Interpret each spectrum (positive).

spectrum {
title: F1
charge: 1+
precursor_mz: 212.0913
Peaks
55.0546=5 [C4H7+ (loss of C6H7NO4)]
70.0654=29 [C4H8N+ (loss of C6H6O4)]
71.0535=5
72.0809=14 [C4H10N+ (loss of C6H4O4)]
84.0809=10 [C5H10N+ (loss of C5H4O4)]
86.0964=35
87.0443=6 [C4H7O2+ (loss of C6H7NO2)]
88.0474=6
112.0391=14 [C5H6NO2+ (loss of C5H8O2)]
116.0706=9 [C5H10NO2+ (loss of C5H4O2)]
126.0550=25 [C6H8NO2+ (loss of C4H6O2)]
149.1117=7
152.0714=6 [C8H10NO2+ (loss of C2H4O2)]
166.0849=7
167.9825=6
184.0430=9
184.0970=70 [C9H14NO3+ (loss of CO)]
193.9294=8
212.0911=100 [C10H14NO4+ precursor]
}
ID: Ion formula C10H14NO4+; adduct and structure open. Confidence 0.91. Elutes at 0.6 min.
Candidates for C10H15NO5 [M+H-H2O]+, with the chance of each: 0.12 1-(4-carboxybutanoyl)pyrrolidine-2-carboxylic acid, O=C(O)CCCC(=O)N1CCCC1C(=O)O; 0.88 not listed

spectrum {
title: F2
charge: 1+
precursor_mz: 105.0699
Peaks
53.0391=6 [C4H5+ (loss of C4H4)]
58.0656=2
60.0811=7
79.0543=25 [C6H7+ (loss of C2H2)]
95.0489=4
103.0542=19
105.0698=100 [C8H9+ precursor]
}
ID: Ion formula C8H9+; adduct and structure open. Confidence 1.00. Elutes at 0.8 min.

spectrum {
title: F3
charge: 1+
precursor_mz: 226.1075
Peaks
55.0547=16 [C4H7+ (loss of C7H9NO4)]
83.0493=7 [C5H7O+ (loss of C6H9NO3)]
101.0597=27 [C5H9O2+ (loss of C6H7NO2)]
126.0548=62 [C6H8NO2+ (loss of C5H8O2)]
157.0607=5
226.1074=100 [C11H16NO4+ precursor]
}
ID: Ion formula probably C11H16NO4+. Confidence 0.63. Elutes at 0.9 min.
Candidates for C11H15NO4 [M+H]+, with the chance of each: 0.35 5-(3-hydroxy-2-methyl-4-oxo-1-pyridinyl)pentanoic acid, Cc1c(O)c(=O)ccn1CCCCC(=O)O; 0.65 not listed

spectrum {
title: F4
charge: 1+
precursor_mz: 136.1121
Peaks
55.9350=1
76.9330=1
91.0541=3 [C7H7+ (loss of C2H7N)]
107.0489=1
117.9593=1
119.0224=1
121.0882=6 [C8H11N+•]
136.1120=100 [C9H14N+ precursor]
}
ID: Ion formula C9H14N+; adduct and structure open. Confidence 1.00. Elutes at 0.9 min.

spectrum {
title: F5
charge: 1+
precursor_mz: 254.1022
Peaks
55.0546=12 [C4H7+ (loss of C8H9NO5)]
101.0597=24 [C5H9O2+ (loss of C7H7NO3)]
140.0341=100 [C6H6NO3+ (loss of C6H10O2)]
154.0494=94 [C7H8NO3+ (loss of C5H8O2)]
201.1486=5
236.1288=8
254.1021=21 [C12H16NO5+ precursor]
}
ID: Ion formula C12H16NO5+; adduct and structure open. Likely class: Pyridines and derivatives. Confidence 0.99. Elutes at 0.9 min.

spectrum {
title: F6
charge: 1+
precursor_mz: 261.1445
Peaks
84.0446=32 [C4H6NO+ (loss of C7H15NO4)]
86.0965=100 [C5H12N+ (loss of C6H9NO5)]
107.1389=4
130.0500=20 [C5H8NO3+ (loss of C6H13NO2)]
132.1018=63 [C6H14NO2+ (loss of C5H7NO3)]
198.1129=14 [C10H16NO3+ (loss of CH5NO2)]
244.1175=17 [C11H18NO5+ (loss of NH3)]
261.1455=7 [C11H21N2O5+ precursor]
}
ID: gamma-Glutamylleucine, C11H20N2O5, [M+H]+, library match (level 2). SMILES CC(C)CC(NC(=O)CCC(N)C(=O)O)C(=O)O Regioisomers cannot be ruled out by MS2. (Organic acids and derivatives > Carboxylic acids and derivatives). Elutes at 1.0 min.

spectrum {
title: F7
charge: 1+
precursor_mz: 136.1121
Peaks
79.0544=1 [C6H7+ (loss of C3H7N)]
91.0542=5 [C7H7+ (loss of C2H7N)]
93.0700=2 [C7H9+ (loss of C2H5N)]
95.0854=1 [C7H11+ (loss of C2H3N)]
107.0854=1 [C8H11+ (loss of CH3N)]
108.0811=1 [C7H10N+ (loss of C2H4)]
119.0489=1
121.0885=5 [C8H11N+•]
136.1120=100 [C9H14N+ precursor]
}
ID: Ion formula C9H14N+; adduct and structure open. Confidence 1.00. Elutes at 2.9 min.

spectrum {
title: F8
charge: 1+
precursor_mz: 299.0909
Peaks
211.0747=5 [C14H11O2+ (loss of C3H4O3)]
219.1102=3
225.0916=26 [C15H13O2+ (loss of C2H2O3)]
253.0856=82 [C16H13O3+ (loss of CH2O2)]
254.0895=4
257.0811=42 [C15H13O4+ (loss of C2H2O)]
271.0974=5 [C16H15O4+ (loss of CO)]
299.0905=100 [C17H15O5+ precursor]
}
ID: Ion formula C17H15O5+; adduct and structure open. Confidence 1.00. Elutes at 3.2 min.

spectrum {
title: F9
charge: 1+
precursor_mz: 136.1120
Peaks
53.0391=1 [C4H5+ (loss of C5H9N)]
79.0543=1 [C6H7+ (loss of C3H7N)]
91.0543=4 [C7H7+ (loss of C2H7N)]
93.0698=4 [C7H9+ (loss of C2H5N)]
95.0489=1
107.0855=1 [C8H11+ (loss of CH3N)]
108.0806=2 [C7H10N+ (loss of C2H4)]
109.0648=1
119.0491=1
121.0885=7 [C8H11N+•]
126.0547=1
136.1120=100 [C9H14N+ precursor]
}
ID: Ion formula C9H14N+; adduct and structure open. Confidence 1.00. Elutes at 3.4 min.

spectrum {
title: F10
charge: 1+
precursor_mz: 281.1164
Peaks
65.9710=3
78.9746=3
84.0813=4
87.9137=3
105.0700=4
107.0491=7 [C7H7O+ (loss of C11H10O2)]
133.0647=100 [C9H9O+ (loss of C9H8O2)]
149.0601=5 [C9H9O2+ (loss of C9H8O)]
245.0970=4 [C18H13O+ (loss of 2 H2O)]
263.1066=23 [C18H15O2+ (loss of H2O)]
281.1158=37 [C18H17O3+ precursor]
}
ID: Ion formula C18H17O3+; adduct and structure open. Confidence 0.98. Elutes at 3.6 min.
Candidates for C18H18O4 [M+H-H2O]+, with the chance of each: 0.30 Enterolactone, O=C1OCC(Cc2cccc(O)c2)C1Cc1cccc(O)c1; 0.70 not listed

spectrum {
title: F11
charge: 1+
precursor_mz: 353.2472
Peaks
64.8947=4
81.0700=6 [C6H9+]
85.0655=6 [C5H9O+]
128.0169=6
145.1007=9 [C11H13+]
150.0327=6
157.1007=21 [C12H13+ (loss of C12H20O2)]
197.1316=7 [C15H17+ (loss of C9H16O2)]
211.1477=21 [C16H19+ (loss of C8H14O2)]
213.1642=8 [C16H21+ (loss of C8H12O2)]
225.1642=9 [C17H21+ (loss of C7H12O2)]
335.2371=12 [C24H31O+ (loss of H2O)]
353.2482=100 [C24H33O2+ precursor]
}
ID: Ion formula C24H33O2+; adduct and structure open. Likely class: Steroids and steroid derivatives. Confidence 1.00. Elutes at 3.7 min.

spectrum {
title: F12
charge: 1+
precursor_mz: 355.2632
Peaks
51.8960=3
56.9742=3
74.0206=4
81.0700=8 [C6H9+]
93.0699=5 [C7H9+]
95.0856=14 [C7H11+]
105.0696=13 [C8H9+]
107.0857=6 [C8H11+]
119.0854=6 [C9H11+]
127.1608=4
131.0853=5 [C10H11+]
133.1013=7 [C10H13+]
145.1011=5 [C11H13+]
152.9008=4
159.1170=9 [C12H15+ (loss of C12H20O2)]
161.1320=6 [C12H17+ (loss of C12H18O2)]
173.1330=4 [C13H17+ (loss of C11H18O2)]
199.1469=6
213.1644=5 [C16H21+ (loss of C8H14O2)]
355.2633=100 [C24H35O2+ precursor]
}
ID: Ion formula C24H35O2+; adduct and structure open. Likely class: Steroids and steroid derivatives. Confidence 1.00. Elutes at 3.8 min.
Candidates for C24H38O4 [M+H-2H2O]+, with the chance of each: 0.07 Apocholic acid, CC(CCC(=O)O)C1CCC2=C3CCC4CC(O)CCC4(C)C3CC(O)C21C; 0.04 3a,7k-chenodeoxy-cholic-acid, CC(CCC(=O)O)C1CCC2C3C(=O)CC4CC(O)CCC4(C)C3CCC12C; 0.89 not listed

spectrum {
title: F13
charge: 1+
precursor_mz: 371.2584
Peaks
55.0546=7 [C4H7+]
67.0550=6 [C5H7+]
72.8834=5
93.0697=10 [C7H9+]
95.0855=21 [C7H11+]
105.0697=12 [C8H9+]
107.0855=11 [C8H11+]
113.0100=6
121.1022=5
133.1008=9 [C10H13+]
145.1010=8 [C11H13+]
157.1015=11 [C12H13+]
159.1169=21 [C12H15+]
161.1331=6 [C12H17+]
165.9093=5
169.1019=7 [C13H13+]
171.1167=6 [C13H15+]
173.1322=10 [C13H17+ (loss of C11H18O3)]
197.1325=6 [C15H17+ (loss of C9H18O3)]
214.1344=6
335.2379=23 [C24H31O+ (loss of 2 H2O)]
341.0235=5
353.2476=97 [C24H33O2+ (loss of H2O)]
354.2489=7
371.2587=100 [C24H35O3+ precursor]
}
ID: Ion formula C24H35O3+; adduct and structure open. Confidence 1.00. Elutes at 3.9 min.

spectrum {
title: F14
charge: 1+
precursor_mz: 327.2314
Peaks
51.9006=3
67.0547=3 [C5H7+]
81.0700=5 [C6H9+]
93.0699=4 [C7H9+]
95.0858=5 [C7H11+]
97.0644=4 [C6H9O+]
102.9099=3
105.0696=11 [C8H9+]
107.0851=5 [C8H11+]
119.0854=6 [C9H11+]
121.1012=6 [C9H13+]
122.9889=3
131.0853=6 [C10H11+ (loss of C12H20O2)]
133.1011=7 [C10H13+ (loss of C12H18O2)]
135.1170=5 [C10H15+ (loss of C12H16O2)]
143.0853=4 [C11H11+ (loss of C11H20O2)]
145.1012=14 [C11H13+ (loss of C11H18O2)]
147.1166=7 [C11H15+ (loss of C11H16O2)]
157.1012=5 [C12H13+ (loss of C10H18O2)]
159.1169=15 [C12H15+ (loss of C10H16O2)]
161.1325=14 [C12H17+ (loss of C10H14O2)]
171.1162=6 [C13H15+ (loss of C9H16O2)]
173.1322=15 [C13H17+ (loss of C9H14O2)]
185.1324=5 [C14H17+ (loss of C8H14O2)]
199.1474=3 [C15H19+ (loss of C7H12O2)]
202.0835=19
205.1224=3 [C13H17O2+ (loss of C9H14)]
213.1636=4 [C16H21+ (loss of C6H10O2)]
224.1330=3
253.1950=58 [C19H25+ (loss of C3H6O2)]
254.1997=6
281.2264=5 [C21H29+ (loss of CH2O2)]
309.2205=13 [C22H29O+ (loss of H2O)]
327.2313=100 [C22H31O2+ precursor]
}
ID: Ion formula C22H31O2+; adduct and structure open. Likely class: Steroids and steroid derivatives. Confidence 1.00. Elutes at 4.0 min.

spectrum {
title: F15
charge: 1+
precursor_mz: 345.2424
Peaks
85.0649=100 [C5H9O+]
119.0854=5 [C9H11+]
123.8904=3
135.1174=4
147.1171=4
159.1170=4 [C12H15+ (loss of C10H18O3)]
173.1326=6 [C13H17+ (loss of C9H16O3)]
253.1966=8
271.2038=6
299.2380=8 [C21H31O+ (loss of CH2O2)]
309.2212=5 [C22H29O+ (loss of 2 H2O)]
327.1975=5
327.2329=15 [C22H31O2+ (loss of H2O)]
345.2445=22 [C22H33O3+ precursor]
}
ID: Ion formula C22H33O3+; adduct and structure open. Confidence 1.00. Elutes at 4.0 min.

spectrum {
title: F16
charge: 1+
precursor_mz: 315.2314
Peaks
54.9219=6
71.9903=6
77.1067=7
80.0330=6
81.0697=26 [C6H9+]
93.0700=6 [C7H9+]
95.0851=27 [C7H11+]
97.1006=7 [C7H13+]
105.0697=13 [C8H9+]
107.0857=7 [C8H11+]
121.1012=7 [C9H13+ (loss of C12H18O2)]
131.0854=9 [C10H11+ (loss of C11H20O2)]
133.1003=10 [C10H13+ (loss of C11H18O2)]
135.1168=8 [C10H15+ (loss of C11H16O2)]
145.1006=8 [C11H13+ (loss of C10H18O2)]
147.1164=12 [C11H15+ (loss of C10H16O2)]
159.1161=13 [C12H15+ (loss of C9H16O2)]
171.1168=8 [C13H15+ (loss of C8H16O2)]
188.1176=8
253.1451=8
255.2114=13 [C19H27+ (loss of C2H4O2)]
277.0613=7
297.2184=24
315.2313=100 [C21H31O2+ precursor]
}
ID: Ion formula C21H31O2+; adduct and structure open. Confidence 1.00. Elutes at 4.0 min.
Candidates, with the chance of each: 0.30 Alfaxalone, CC(=O)C1CCC2C3CCC4CC(O)CCC4(C)C3C(=O)CC12C as [M+H-H2O]+; 0.13 17alpha-hydroxypregnenolone, CC(=O)C1(O)CCC2C3CC=C4CC(O)CCC4(C)C3CCC21C as [M+H-H2O]+; 0.09 21-Hydroxypregnenolone, CC12CCC(O)CC1=CCC1C2CCC2(C)C(C(=O)CO)CCC12 as [M+H-H2O]+; 0.06 16-Dehydropregnenolone, CC(=O)C1=CCC2C3CC=C4CC(O)CCC4(C)C3CCC12C as [M+H]+; 0.04 CC(=O)OC1CCC2C3CCC4=CC(O)CCC4(C)C3CCC12C as [M+H-H2O]+; 0.38 not listed

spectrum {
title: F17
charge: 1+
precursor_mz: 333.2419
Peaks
81.0700=4 [C6H9+]
85.0648=3 [C5H9O+]
93.0698=3 [C7H9+]
95.0854=3 [C7H11+]
105.0697=4 [C8H9+]
107.0854=11 [C8H11+]
109.1012=3 [C8H13+]
119.0854=4 [C9H11+]
121.1009=6 [C9H13+]
131.0853=4 [C10H11+]
133.1010=5 [C10H13+]
135.1168=6 [C10H15+ (loss of C11H18O3)]
145.1009=6 [C11H13+ (loss of C10H20O3)]
147.1166=7 [C11H15+ (loss of C10H18O3)]
149.1324=3 [C11H17+ (loss of C10H16O3)]
157.1011=3 [C12H13+ (loss of C9H20O3)]
159.1171=7 [C12H15+ (loss of C9H18O3)]
161.1325=4 [C12H17+ (loss of C9H16O3)]
163.1119=2 [C11H15O+ (loss of C10H18O2)]
171.1164=3 [C13H15+ (loss of C8H18O3)]
173.1324=4 [C13H17+ (loss of C8H16O3)]
177.1272=2 [C12H17O+ (loss of C9H16O2)]
183.1166=2 [C14H15+ (loss of C7H18O3)]
185.1327=3 [C14H17+ (loss of C7H16O3)]
187.1481=2 [C14H19+ (loss of C7H14O3)]
189.1271=4 [C13H17O+ (loss of C8H16O2)]
191.1429=2 [C13H19O+ (loss of C8H14O2)]
203.1429=2 [C14H19O+ (loss of C7H14O2)]
215.1428=2 [C15H19O+ (loss of C6H14O2)]
241.1953=2 [C18H25+ (loss of C3H8O3)]
267.2105=8 [C20H27+ (loss of CH6O3)]
279.2094=4 [C21H27+ (loss of 3 H2O)]
285.2209=7 [C20H29O+ (loss of CH4O2)]
297.2201=8 [C21H29O+ (loss of 2 H2O)]
315.2321=6 [C21H31O2+ (loss of H2O)]
333.2420=100 [C21H33O3+ precursor]
}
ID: Likely formula C21H32O3 ([M+H]+, ion C21H33O3+). Confidence 0.71. Elutes at 4.0 min.
Candidates for C21H32O3 [M+H]+, with the chance of each: 0.14 Alfaxalone, CC(=O)C1CCC2C3CCC4CC(O)CCC4(C)C3C(=O)CC12C; 0.09 CC12CCC(O)CC1CCC1C2=CCC2(C)C(C(=O)CO)CCC12; 0.03 CC(=O)C1CC(=O)C2(C)CCC3C(CCC4CC(O)CCC43C)C12; 0.74 not listed

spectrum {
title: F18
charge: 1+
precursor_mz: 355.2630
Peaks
81.0699=8 [C6H9+]
93.0699=7 [C7H9+]
95.0853=14 [C7H11+]
101.0597=4 [C5H9O2+]
105.0696=8 [C8H9+]
107.0853=13 [C8H11+]
109.1011=4 [C8H13+]
119.0857=5 [C9H11+]
123.1175=4 [C9H15+]
131.0858=7 [C10H11+]
133.1011=7 [C10H13+]
135.1167=7 [C10H15+]
145.1012=15 [C11H13+]
147.1168=15 [C11H15+]
154.9447=3
159.1170=14 [C12H15+ (loss of C12H20O2)]
161.1324=8 [C12H17+ (loss of C12H18O2)]
173.1321=4 [C13H17+ (loss of C11H18O2)]
187.1480=6 [C14H19+ (loss of C10H16O2)]
193.0514=4
199.1476=5 [C15H19+ (loss of C9H16O2)]
213.1636=16 [C16H21+ (loss of C8H14O2)]
227.1788=4 [C17H23+ (loss of C7H12O2)]
241.1947=4 [C18H25+ (loss of C6H10O2)]
319.2413=4 [C24H31+ (loss of 2 H2O)]
337.2514=7 [C24H33O+ (loss of H2O)]
355.2631=100 [C24H35O2+ precursor]
}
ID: Ion formula C24H35O2+; adduct and structure open. Confidence 1.00. Elutes at 4.1 min.

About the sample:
Sample origin: Rattus
Instrument: Q Exactive
Preparation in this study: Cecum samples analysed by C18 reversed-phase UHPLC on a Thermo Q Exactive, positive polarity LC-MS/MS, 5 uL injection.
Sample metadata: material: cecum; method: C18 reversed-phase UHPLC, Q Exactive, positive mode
Dataset: SEED - Rat Cecum
Keywords: SEED, CMI, rat, cecum
